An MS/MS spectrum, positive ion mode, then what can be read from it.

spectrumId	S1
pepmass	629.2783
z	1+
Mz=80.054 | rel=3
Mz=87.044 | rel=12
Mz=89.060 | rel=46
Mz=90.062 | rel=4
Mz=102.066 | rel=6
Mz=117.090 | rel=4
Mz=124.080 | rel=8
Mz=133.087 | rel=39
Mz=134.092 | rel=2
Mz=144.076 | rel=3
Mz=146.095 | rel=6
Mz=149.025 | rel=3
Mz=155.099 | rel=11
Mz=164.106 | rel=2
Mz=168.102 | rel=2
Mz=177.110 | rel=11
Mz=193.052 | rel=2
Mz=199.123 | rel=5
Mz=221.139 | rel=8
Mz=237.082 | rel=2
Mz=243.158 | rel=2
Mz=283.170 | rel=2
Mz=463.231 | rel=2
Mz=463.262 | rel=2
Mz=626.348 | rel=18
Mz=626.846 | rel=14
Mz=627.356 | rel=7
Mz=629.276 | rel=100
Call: Likely formula C28H46O14 ([M+Na]+, ion C28H46NaO14+). Class: Benzene and substituted derivatives. Another ion of the same compound would help confirm this. (p = 0.92). RT 2.9 min.
Assigned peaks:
- 87.044 = C4H7O2+
- 89.060 = C4H9O2+
- 117.090 = C6H13O2+
- 133.087 = C6H13O3+
- 221.139 = C10H21O5+
- 283.170 = C19H23O2+
- 629.276 = C28H46NaO14+ precursor

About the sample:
Organism or sample type: Homo sapiens
Mass spectrometer: maXis
Material: feces (swab extract)
Method: RP C18 LC-MS/MS positive, maXis qTOF
Extract: 90% ethanol
Project: AMG 500 antibiotics 09222016
Keywords: Fecal, American Gut, antibiotic
